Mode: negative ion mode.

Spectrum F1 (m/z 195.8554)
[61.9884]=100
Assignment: No confident match or formula. It comes off at 325 s. Energy setting: 77.

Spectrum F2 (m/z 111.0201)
[41.9986]=100 (CNO-)
[42.0527]=8
[52.0522]=8
[78.0970]=9
[88.9031]=9
[111.0204]=58 (C4H3N2O2- precursor)
Assignment: The ion is C4H3N2O2-. Estimated probability 1.00. It comes off at 328 s. Energy setting: 77.

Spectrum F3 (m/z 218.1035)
[71.0139]=15 (C3H3O2-)
[71.0503]=19 (C4H7O-)
[88.0405]=100 (C3H6NO2-)
[99.0454]=6 (C5H7O2-)
[146.0824]=75 (C6H12NO3-)
[218.1035]=20 (C9H16NO5- precursor)
Assignment: Level 2: pantothenic acid | C9H17NO5 | [M-H]- | CC(C)(CO)C(O)C(=O)NCCC(=O)O. It comes off at 378 s. Energy setting: 77.

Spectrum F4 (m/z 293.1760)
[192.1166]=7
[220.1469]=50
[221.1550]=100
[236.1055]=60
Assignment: Unknown. It comes off at 312 s. Energy setting: 77.

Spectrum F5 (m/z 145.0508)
[81.0340]=11 (C5H5O-)
[83.0503]=100 (C5H7O-)
[101.0611]=100 (C5H9O2-)
[101.0717]=30
[145.0505]=43 (C6H9O4- precursor)
Assignment: The ion is C6H9O4-. Estimated probability 1.00. It comes off at 472 s. Energy setting: 77.

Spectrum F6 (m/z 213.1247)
[73.8923]=6
[116.0720]=14 (C5H10NO2-)
[141.1034]=8 (C7H13N2O-)
[163.1208]=6
[167.1217]=6
[169.1351]=21 (C9H17N2O-)
[213.1248]=100 (C10H17N2O3- precursor)
Assignment: The ion is C10H17N2O3-. Estimated probability 1.00. It comes off at 411 s. Energy setting: 77.

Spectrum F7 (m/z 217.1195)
[59.0139]=100 (C2H3O2-)
[174.9928]=31
[187.1091]=7 (C8H15N2O3-)
Assignment: The ion is C9H17N2O4-. Estimated probability 0.99. It comes off at 361 s. Energy setting: 77.

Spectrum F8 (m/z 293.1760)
[51.9315]=4
[88.0160]=4
[192.1171]=6
[220.1469]=52 (C14H20O2-•)
[221.1549]=100 (C14H21O2-)
[236.1058]=54 (C13H16O4-•)
[293.1775]=5 (C17H25O4- precursor)
Assignment: Level 4: C17H25O4-. It comes off at 414 s. Energy setting: 77.

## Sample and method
Source: Escherichia coli
Acquired on: Thermo Orbitrap Exploris 240
Preparation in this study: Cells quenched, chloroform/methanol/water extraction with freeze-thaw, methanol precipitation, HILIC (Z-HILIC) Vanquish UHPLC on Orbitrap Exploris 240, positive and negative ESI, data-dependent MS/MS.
Strain: clinical isolate
Time: 0 h
Material: bacterial cell pellet
Dose: 4x MIC
Study: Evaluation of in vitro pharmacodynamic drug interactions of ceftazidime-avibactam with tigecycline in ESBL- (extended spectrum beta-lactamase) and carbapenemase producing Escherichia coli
